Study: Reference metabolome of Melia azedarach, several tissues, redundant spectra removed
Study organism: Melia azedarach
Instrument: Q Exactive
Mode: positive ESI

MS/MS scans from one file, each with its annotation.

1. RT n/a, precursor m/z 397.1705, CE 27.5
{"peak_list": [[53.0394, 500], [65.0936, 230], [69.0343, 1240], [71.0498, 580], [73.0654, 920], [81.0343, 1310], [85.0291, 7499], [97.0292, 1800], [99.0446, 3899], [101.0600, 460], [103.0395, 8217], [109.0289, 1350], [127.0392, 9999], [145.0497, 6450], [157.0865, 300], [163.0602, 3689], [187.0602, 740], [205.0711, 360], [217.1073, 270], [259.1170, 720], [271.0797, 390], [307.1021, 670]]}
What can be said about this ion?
Ion C16H29O11+, likely [M+H]+ of C16H28O11; structure open. Class: Saccharolipids.
Peak assignments: 187.0602 C8H11O5+ | 163.0602 C6H11O5+ | 145.0497 C6H9O4+ | 127.0392 C6H7O3+ | 109.0289 C6H5O2+ | 103.0395 C4H7O3+ | 101.0600 C5H9O2+ | 99.0446 C5H7O2+ | 97.0292 C5H5O2+ | 85.0291 C4H5O2+ | 81.0343 C5H5O+ | 73.0654 C4H9O+ | 71.0498 C4H7O+ | 69.0343 C4H5O+ | 53.0394 C4H5+

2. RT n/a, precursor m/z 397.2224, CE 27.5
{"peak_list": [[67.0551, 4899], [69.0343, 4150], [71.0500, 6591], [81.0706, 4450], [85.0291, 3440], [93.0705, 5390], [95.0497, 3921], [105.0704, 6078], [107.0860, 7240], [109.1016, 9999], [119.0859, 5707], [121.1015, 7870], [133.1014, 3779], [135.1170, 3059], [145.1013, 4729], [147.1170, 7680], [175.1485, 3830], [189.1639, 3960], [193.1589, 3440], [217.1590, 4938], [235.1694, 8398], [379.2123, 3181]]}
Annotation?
Ion formula C21H33O7+; adduct and structure open.
Peak assignments: 379.2123 C21H31O6+ | 235.1694 C15H23O2+ | 217.1590 C15H21O+ | 193.1589 C13H21O+ | 189.1639 C14H21+ | 175.1485 C13H19+ | 147.1170 C11H15+ | 145.1013 C11H13+ | 135.1170 C10H15+ | 133.1014 C10H13+ | 121.1015 C9H13+ | 119.0859 C9H11+ | 109.1016 C8H13+ | 107.0860 C8H11+ | 105.0704 C8H9+ | 95.0497 C6H7O+ | 93.0705 C7H9+ | 85.0291 C4H5O2+ | 81.0706 C6H9+ | 71.0500 C4H7O+ | 69.0343 C4H5O+ | 67.0551 C5H7+

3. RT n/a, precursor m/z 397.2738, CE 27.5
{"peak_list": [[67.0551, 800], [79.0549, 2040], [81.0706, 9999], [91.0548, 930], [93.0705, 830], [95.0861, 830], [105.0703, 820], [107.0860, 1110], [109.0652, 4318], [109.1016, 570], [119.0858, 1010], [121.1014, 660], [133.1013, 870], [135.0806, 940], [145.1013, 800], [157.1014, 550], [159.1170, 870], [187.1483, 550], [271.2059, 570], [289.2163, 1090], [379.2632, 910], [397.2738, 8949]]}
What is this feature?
Ion formula C26H37O3+; adduct and structure open. Class: Steroids and steroid derivatives.
Peak assignments: 397.2738 C26H37O3+ precursor | 379.2632 C26H35O2+ | 289.2163 C19H29O2+ | 271.2059 C19H27O+ | 187.1483 C14H19+ | 159.1170 C12H15+ | 157.1014 C12H13+ | 145.1013 C11H13+ | 135.0806 C9H11O+ | 133.1013 C10H13+ | 121.1014 C9H13+ | 119.0858 C9H11+ | 109.1016 C8H13+ | 109.0652 C7H9O+ | 107.0860 C8H11+ | 105.0703 C8H9+ | 95.0861 C7H11+ | 93.0705 C7H9+ | 91.0548 C7H7+ | 81.0706 C6H9+ | 79.0549 C6H7+ | 67.0551 C5H7+

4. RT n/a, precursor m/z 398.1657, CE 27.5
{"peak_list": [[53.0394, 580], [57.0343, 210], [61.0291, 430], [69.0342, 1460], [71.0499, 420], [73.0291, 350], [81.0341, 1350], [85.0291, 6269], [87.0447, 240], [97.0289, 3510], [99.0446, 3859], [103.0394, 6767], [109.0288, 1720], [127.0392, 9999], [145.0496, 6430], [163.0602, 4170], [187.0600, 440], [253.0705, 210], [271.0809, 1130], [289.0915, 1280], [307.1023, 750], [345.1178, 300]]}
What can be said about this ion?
Ion C15H28NO11+, likely [M+NH4]+ of C15H24O11; structure open.
Peak assignments: 307.1023 C12H19O9+ | 187.0600 C8H11O5+ | 163.0602 C6H11O5+ | 145.0496 C6H9O4+ | 127.0392 C6H7O3+ | 109.0288 C6H5O2+ | 103.0394 C4H7O3+ | 99.0446 C5H7O2+ | 97.0289 C5H5O2+ | 85.0291 C4H5O2+ | 81.0341 C5H5O+ | 71.0499 C4H7O+ | 69.0342 C4H5O+ | 61.0291 C2H5O2+ | 53.0394 C4H5+

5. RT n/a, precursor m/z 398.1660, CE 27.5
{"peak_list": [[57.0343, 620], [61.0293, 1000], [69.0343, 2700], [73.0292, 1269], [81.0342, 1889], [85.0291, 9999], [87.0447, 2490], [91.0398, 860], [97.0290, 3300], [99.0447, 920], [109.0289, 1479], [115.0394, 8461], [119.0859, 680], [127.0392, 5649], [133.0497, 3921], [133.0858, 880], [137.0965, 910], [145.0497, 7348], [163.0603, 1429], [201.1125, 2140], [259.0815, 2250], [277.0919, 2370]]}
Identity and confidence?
Ion C15H28NO11+, likely [M+NH4]+ of C15H24O11; structure open.
Peak assignments: 277.0919 C11H17O8+ | 201.1125 C10H17O4+ | 163.0603 C6H11O5+ | 145.0497 C6H9O4+ | 137.0965 C9H13O+ | 133.0858 C6H13O3+ | 133.0497 C5H9O4+ | 127.0392 C6H7O3+ | 119.0859 C9H11+ | 115.0394 C5H7O3+ | 109.0289 C6H5O2+ | 99.0447 C5H7O2+ | 97.0290 C5H5O2+ | 91.0398 C3H7O3+ | 87.0447 C4H7O2+ | 85.0291 C4H5O2+ | 81.0342 C5H5O+ | 73.0292 C3H5O2+ | 69.0343 C4H5O+ | 61.0293 C2H5O2+ | 57.0343 C3H5O+

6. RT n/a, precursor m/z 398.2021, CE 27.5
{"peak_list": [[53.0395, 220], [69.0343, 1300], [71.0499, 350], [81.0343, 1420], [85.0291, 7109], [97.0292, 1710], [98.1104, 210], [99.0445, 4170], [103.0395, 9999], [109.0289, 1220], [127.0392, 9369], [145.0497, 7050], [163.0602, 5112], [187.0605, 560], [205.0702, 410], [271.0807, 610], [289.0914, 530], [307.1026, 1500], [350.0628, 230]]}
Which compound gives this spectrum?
Ion C16H32NO10+, likely [M+NH4]+ of C16H28O10; structure open.
Peak assignments: 187.0605 C8H11O5+ | 163.0602 C6H11O5+ | 145.0497 C6H9O4+ | 127.0392 C6H7O3+ | 109.0289 C6H5O2+ | 103.0395 C4H7O3+ | 99.0445 C5H7O2+ | 97.0292 C5H5O2+ | 85.0291 C4H5O2+ | 81.0343 C5H5O+ | 69.0343 C4H5O+
Structure candidates for C16H28O10 [M+NH4]+, most likely first: CCC(C)OC1OC(COC(=O)CC(C)(O)CC(=O)O)C(O)C(O)C1O (in silico), p=0.09 | CCCCOC1OC(COC(=O)CC(C)(O)CC(=O)O)C(O)C(O)C1O (in silico), p=0.04 | CC(C)COC1OC(COC(=O)CC(C)(O)CC(=O)O)C(O)C(O)C1O (in silico), p=0.03 | not listed, p=0.84

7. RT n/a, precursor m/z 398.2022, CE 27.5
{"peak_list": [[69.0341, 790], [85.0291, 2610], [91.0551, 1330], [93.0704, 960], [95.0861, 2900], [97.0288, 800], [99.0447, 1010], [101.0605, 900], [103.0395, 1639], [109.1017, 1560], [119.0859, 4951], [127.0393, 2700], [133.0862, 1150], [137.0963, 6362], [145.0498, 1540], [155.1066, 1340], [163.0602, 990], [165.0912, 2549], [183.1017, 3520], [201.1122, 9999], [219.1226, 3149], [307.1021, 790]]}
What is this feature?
Ion C16H32NO10+, likely [M+NH4]+ of C16H28O10; structure open. Class: Fatty Acyls.
Peak assignments: 219.1226 C10H19O5+ | 201.1122 C10H17O4+ | 183.1017 C10H15O3+ | 165.0912 C10H13O2+ | 163.0602 C6H11O5+ | 155.1066 C9H15O2+ | 145.0498 C6H9O4+ | 137.0963 C9H13O+ | 133.0862 C6H13O3+ | 127.0393 C6H7O3+ | 119.0859 C9H11+ | 109.1017 C8H13+ | 103.0395 C4H7O3+ | 101.0605 C5H9O2+ | 99.0447 C5H7O2+ | 97.0288 C5H5O2+ | 95.0861 C7H11+ | 93.0704 C7H9+ | 91.0551 C7H7+ | 85.0291 C4H5O2+ | 69.0341 C4H5O+

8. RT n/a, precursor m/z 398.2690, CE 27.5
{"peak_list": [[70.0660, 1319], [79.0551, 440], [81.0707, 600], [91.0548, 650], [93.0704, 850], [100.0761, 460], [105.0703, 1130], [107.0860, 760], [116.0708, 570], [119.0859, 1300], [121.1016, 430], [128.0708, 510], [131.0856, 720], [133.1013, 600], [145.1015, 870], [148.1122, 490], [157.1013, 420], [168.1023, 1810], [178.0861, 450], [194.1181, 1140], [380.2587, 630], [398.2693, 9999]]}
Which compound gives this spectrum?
Ion formula C25H36NO3+; adduct and structure open.
Peak assignments: 398.2693 C25H36NO3+ precursor | 380.2587 C25H34NO2+ | 194.1181 C11H16NO2+ | 178.0861 C10H12NO2+ | 168.1023 C9H14NO2+ | 157.1013 C12H13+ | 148.1122 C10H14N+ | 145.1015 C11H13+ | 133.1013 C10H13+ | 131.0856 C10H11+ | 128.0708 C6H10NO2+ | 121.1016 C9H13+ | 119.0859 C9H11+ | 116.0708 C5H10NO2+ | 107.0860 C8H11+ | 105.0703 C8H9+ | 100.0761 C5H10NO+ | 93.0704 C7H9+ | 91.0548 C7H7+ | 81.0707 C6H9+ | 79.0551 C6H7+ | 70.0660 C4H8N+

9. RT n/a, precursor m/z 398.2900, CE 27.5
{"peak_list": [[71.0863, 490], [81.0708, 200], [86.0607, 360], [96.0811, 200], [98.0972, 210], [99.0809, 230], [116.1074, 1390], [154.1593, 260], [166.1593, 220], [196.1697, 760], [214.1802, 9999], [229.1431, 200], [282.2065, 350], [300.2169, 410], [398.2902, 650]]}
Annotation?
Ion formula probably C22H40NO5+.
Peak assignments: 398.2902 C22H40NO5+ precursor | 300.2169 C16H30NO4+ | 214.1802 C12H24NO2+ | 196.1697 C12H22NO+ | 116.1074 C6H14NO+ | 71.0863 C5H11+

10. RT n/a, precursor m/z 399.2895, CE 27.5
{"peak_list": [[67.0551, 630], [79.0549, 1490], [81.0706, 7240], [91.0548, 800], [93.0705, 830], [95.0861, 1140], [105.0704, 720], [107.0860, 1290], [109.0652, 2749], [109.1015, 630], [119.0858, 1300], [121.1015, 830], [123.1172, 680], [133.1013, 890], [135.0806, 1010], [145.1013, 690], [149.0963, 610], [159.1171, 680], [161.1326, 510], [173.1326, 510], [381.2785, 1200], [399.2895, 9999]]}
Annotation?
Level 3: related to the [M+H-H2O]+ ion of enoxolone, CC1(C(=O)O)CCC2(C)CCC3(C)C(=CC(=O)C4C5(C)CCC(O)C(C)(C)C5CCC43C)C2C1, with -C4H6 (-54.0470 Da). Ion formula C26H39O3+. The formula is firmer than the structure.
Peak assignments: 399.2895 C26H39O3+ precursor | 173.1326 C13H17+ | 161.1326 C12H17+ | 159.1171 C12H15+ | 149.0963 C10H13O+ | 145.1013 C11H13+ | 135.0806 C9H11O+ | 133.1013 C10H13+ | 123.1172 C9H15+ | 121.1015 C9H13+ | 119.0858 C9H11+ | 109.1015 C8H13+ | 109.0652 C7H9O+ | 107.0860 C8H11+ | 105.0704 C8H9+ | 95.0861 C7H11+ | 93.0705 C7H9+ | 91.0548 C7H7+ | 81.0706 C6H9+ | 79.0549 C6H7+ | 67.0551 C5H7+

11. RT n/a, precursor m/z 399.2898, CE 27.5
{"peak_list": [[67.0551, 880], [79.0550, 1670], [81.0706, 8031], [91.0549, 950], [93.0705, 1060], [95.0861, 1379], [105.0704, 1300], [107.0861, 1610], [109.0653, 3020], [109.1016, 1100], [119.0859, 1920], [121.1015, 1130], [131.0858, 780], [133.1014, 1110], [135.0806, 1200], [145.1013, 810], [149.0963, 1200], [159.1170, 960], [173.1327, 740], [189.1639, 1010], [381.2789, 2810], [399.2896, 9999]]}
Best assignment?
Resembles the [M+H-H2O]+ spectrum of enoxolone (CC1(C(=O)O)CCC2(C)CCC3(C)C(=CC(=O)C4C5(C)CCC(O)C(C)(C)C5CCC43C)C2C1, m/z 453.3363); the precursor differs by -C4H6. Ion formula C26H39O3+. The link is tentative.
Peak assignments: 399.2896 C26H39O3+ precursor | 381.2789 C26H37O2+ | 189.1639 C14H21+ | 173.1327 C13H17+ | 159.1170 C12H15+ | 149.0963 C10H13O+ | 145.1013 C11H13+ | 135.0806 C9H11O+ | 133.1014 C10H13+ | 131.0858 C10H11+ | 121.1015 C9H13+ | 119.0859 C9H11+ | 109.1016 C8H13+ | 109.0653 C7H9O+ | 107.0861 C8H11+ | 105.0704 C8H9+ | 95.0861 C7H11+ | 93.0705 C7H9+ | 91.0549 C7H7+ | 81.0706 C6H9+ | 79.0550 C6H7+ | 67.0551 C5H7+

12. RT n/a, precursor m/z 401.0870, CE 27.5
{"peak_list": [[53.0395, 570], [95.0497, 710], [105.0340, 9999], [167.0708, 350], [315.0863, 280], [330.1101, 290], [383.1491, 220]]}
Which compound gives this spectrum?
Ion formula probably C20H17O9+.
Peak assignments: 105.0340 C7H5O+ | 95.0497 C6H7O+ | 53.0395 C4H5+

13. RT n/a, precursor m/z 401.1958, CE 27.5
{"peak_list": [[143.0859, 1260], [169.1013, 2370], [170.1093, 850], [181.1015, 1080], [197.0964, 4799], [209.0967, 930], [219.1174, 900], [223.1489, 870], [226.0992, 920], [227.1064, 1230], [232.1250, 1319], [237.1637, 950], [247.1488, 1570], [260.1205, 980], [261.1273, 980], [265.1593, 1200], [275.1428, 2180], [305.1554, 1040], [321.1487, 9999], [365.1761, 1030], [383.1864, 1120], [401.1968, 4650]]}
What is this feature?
Ion formula probably C23H29O6+.
Peak assignments: 401.1968 C23H29O6+ precursor | 383.1864 C23H27O5+ | 365.1761 C23H25O4+ | 321.1487 C21H21O3+ | 305.1554 C21H21O2+ | 265.1593 C19H21O+ | 247.1488 C19H19+ | 237.1637 C18H21+ | 232.1250 C18H16+• | 227.1064 C15H15O2+ | 223.1489 C17H19+ | 219.1174 C17H15+ | 209.0967 C15H13O+ | 197.0964 C14H13O+ | 181.1015 C14H13+ | 169.1013 C13H13+ | 143.0859 C11H11+

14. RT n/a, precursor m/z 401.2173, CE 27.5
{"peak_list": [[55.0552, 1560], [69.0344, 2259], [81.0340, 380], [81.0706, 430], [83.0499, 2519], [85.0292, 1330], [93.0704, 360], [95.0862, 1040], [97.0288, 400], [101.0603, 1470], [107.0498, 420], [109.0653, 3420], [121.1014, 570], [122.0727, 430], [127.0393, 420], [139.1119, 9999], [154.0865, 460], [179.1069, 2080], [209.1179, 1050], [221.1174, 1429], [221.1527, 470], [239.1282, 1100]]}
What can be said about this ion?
Ion C20H33O8+, likely [M+H]+ of C20H32O8; structure open.
Peak assignments: 239.1282 C13H19O4+ | 221.1174 C13H17O3+ | 209.1179 C12H17O3+ | 179.1069 C11H15O2+ | 139.1119 C9H15O+ | 127.0393 C6H7O3+ | 121.1014 C9H13+ | 109.0653 C7H9O+ | 107.0498 C7H7O+ | 101.0603 C5H9O2+ | 97.0288 C5H5O2+ | 95.0862 C7H11+ | 85.0292 C4H5O2+ | 83.0499 C5H7O+ | 81.0706 C6H9+ | 69.0344 C4H5O+ | 55.0552 C4H7+

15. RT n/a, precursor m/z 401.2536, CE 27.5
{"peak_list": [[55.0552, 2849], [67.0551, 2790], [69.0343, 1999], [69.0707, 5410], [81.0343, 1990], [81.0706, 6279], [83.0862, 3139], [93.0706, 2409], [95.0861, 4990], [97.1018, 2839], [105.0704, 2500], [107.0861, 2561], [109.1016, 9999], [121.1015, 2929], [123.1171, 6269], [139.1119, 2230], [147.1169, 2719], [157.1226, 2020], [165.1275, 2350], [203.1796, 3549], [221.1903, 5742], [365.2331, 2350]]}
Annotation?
Ion C21H37O7+, likely [M+H]+ of C21H36O7; structure open.
Peak assignments: 365.2331 C21H33O5+ | 221.1903 C15H25O+ | 203.1796 C15H23+ | 165.1275 C11H17O+ | 157.1226 C9H17O2+ | 147.1169 C11H15+ | 139.1119 C9H15O+ | 123.1171 C9H15+ | 121.1015 C9H13+ | 109.1016 C8H13+ | 107.0861 C8H11+ | 105.0704 C8H9+ | 97.1018 C7H13+ | 95.0861 C7H11+ | 93.0706 C7H9+ | 83.0862 C6H11+ | 81.0706 C6H9+ | 81.0343 C5H5O+ | 69.0707 C5H9+ | 69.0343 C4H5O+ | 67.0551 C5H7+ | 55.0552 C4H7+

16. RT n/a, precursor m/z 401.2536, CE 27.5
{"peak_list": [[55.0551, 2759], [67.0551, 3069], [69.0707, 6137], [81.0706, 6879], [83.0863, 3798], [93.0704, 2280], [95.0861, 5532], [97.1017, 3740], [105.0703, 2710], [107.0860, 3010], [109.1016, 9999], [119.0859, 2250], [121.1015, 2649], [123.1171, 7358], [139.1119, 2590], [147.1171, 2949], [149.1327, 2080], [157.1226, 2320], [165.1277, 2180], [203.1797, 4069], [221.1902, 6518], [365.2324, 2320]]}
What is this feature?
Ion C21H37O7+, likely [M+H]+ of C21H36O7; structure open.
Peak assignments: 365.2324 C21H33O5+ | 221.1902 C15H25O+ | 203.1797 C15H23+ | 165.1277 C11H17O+ | 157.1226 C9H17O2+ | 149.1327 C11H17+ | 147.1171 C11H15+ | 139.1119 C9H15O+ | 123.1171 C9H15+ | 121.1015 C9H13+ | 119.0859 C9H11+ | 109.1016 C8H13+ | 107.0860 C8H11+ | 105.0703 C8H9+ | 97.1017 C7H13+ | 95.0861 C7H11+ | 93.0704 C7H9+ | 83.0863 C6H11+ | 81.0706 C6H9+ | 69.0707 C5H9+ | 67.0551 C5H7+ | 55.0551 C4H7+

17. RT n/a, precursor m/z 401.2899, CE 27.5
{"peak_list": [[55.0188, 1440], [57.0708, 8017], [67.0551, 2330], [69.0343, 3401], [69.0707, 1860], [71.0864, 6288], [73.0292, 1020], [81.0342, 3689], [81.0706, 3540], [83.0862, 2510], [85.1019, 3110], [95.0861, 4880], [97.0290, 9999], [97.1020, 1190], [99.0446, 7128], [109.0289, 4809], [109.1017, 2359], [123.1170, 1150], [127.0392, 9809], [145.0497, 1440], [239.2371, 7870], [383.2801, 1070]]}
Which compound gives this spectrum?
Ion formula C22H41O6+; adduct and structure open.
Peak assignments: 383.2801 C22H39O5+ | 239.2371 C16H31O+ | 145.0497 C6H9O4+ | 127.0392 C6H7O3+ | 123.1170 C9H15+ | 109.1017 C8H13+ | 109.0289 C6H5O2+ | 99.0446 C5H7O2+ | 97.1020 C7H13+ | 97.0290 C5H5O2+ | 95.0861 C7H11+ | 85.1019 C6H13+ | 83.0862 C6H11+ | 81.0706 C6H9+ | 81.0342 C5H5O+ | 73.0292 C3H5O2+ | 71.0864 C5H11+ | 69.0707 C5H9+ | 69.0343 C4H5O+ | 67.0551 C5H7+ | 57.0708 C4H9+ | 55.0188 C3H3O+

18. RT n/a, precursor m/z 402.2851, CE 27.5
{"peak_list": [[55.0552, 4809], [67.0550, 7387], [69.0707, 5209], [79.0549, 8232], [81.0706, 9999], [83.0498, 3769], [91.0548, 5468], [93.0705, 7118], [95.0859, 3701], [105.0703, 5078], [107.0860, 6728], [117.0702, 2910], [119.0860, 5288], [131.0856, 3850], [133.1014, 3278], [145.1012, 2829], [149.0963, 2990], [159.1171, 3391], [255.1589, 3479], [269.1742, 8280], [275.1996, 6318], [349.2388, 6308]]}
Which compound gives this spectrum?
Ion C21H40NO6+, likely [M+NH4]+ of C21H36O6; structure open.
Peak assignments: 349.2388 C21H33O4+ | 255.1589 C14H23O4+ | 159.1171 C12H15+ | 149.0963 C10H13O+ | 145.1012 C11H13+ | 133.1014 C10H13+ | 131.0856 C10H11+ | 119.0860 C9H11+ | 117.0702 C9H9+ | 107.0860 C8H11+ | 105.0703 C8H9+ | 95.0859 C7H11+ | 93.0705 C7H9+ | 91.0548 C7H7+ | 83.0498 C5H7O+ | 81.0706 C6H9+ | 79.0549 C6H7+ | 69.0707 C5H9+ | 67.0550 C5H7+ | 55.0552 C4H7+

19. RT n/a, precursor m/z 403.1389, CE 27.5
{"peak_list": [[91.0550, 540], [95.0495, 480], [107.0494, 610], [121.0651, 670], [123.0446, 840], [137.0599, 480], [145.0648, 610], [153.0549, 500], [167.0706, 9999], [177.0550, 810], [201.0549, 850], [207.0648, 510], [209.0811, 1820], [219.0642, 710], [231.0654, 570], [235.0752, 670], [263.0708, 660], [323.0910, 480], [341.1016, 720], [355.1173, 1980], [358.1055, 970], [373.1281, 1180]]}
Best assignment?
Ion formula C21H23O8+; adduct and structure open.
Peak assignments: 373.1281 C20H21O7+ | 235.0752 C16H11O2+ | 231.0654 C13H11O4+ | 209.0811 C11H13O4+ | 207.0648 C11H11O4+ | 201.0549 C12H9O3+ | 177.0550 C10H9O3+ | 167.0706 C9H11O3+ | 153.0549 C8H9O3+ | 145.0648 C10H9O+ | 137.0599 C8H9O2+ | 123.0446 C7H7O2+ | 121.0651 C8H9O+ | 107.0494 C7H7O+ | 95.0495 C6H7O+ | 91.0550 C7H7+
Structure candidates for C21H22O8 [M+H]+, most likely first: COc1cc(C2Oc3c(OC)cc(C=CC(=O)O)cc3C2CO)cc(OC)c1O, p=0.19 | not listed, p=0.81

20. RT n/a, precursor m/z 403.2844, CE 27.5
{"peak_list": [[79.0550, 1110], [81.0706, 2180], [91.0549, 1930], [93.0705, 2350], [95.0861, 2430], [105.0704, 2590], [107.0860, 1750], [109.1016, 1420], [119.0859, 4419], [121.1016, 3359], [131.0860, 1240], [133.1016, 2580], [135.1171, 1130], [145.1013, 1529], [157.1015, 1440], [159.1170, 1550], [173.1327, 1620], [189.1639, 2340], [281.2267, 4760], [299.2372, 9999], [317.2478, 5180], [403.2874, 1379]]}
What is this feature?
Ion formula C25H39O4+; adduct and structure open.
Peak assignments: 403.2874 C25H39O4+ precursor | 317.2478 C21H33O2+ | 299.2372 C21H31O+ | 281.2267 C21H29+ | 189.1639 C14H21+ | 173.1327 C13H17+ | 159.1170 C12H15+ | 157.1015 C12H13+ | 145.1013 C11H13+ | 135.1171 C10H15+ | 133.1016 C10H13+ | 131.0860 C10H11+ | 121.1016 C9H13+ | 119.0859 C9H11+ | 109.1016 C8H13+ | 107.0860 C8H11+ | 105.0704 C8H9+ | 95.0861 C7H11+ | 93.0705 C7H9+ | 91.0549 C7H7+ | 81.0706 C6H9+ | 79.0550 C6H7+
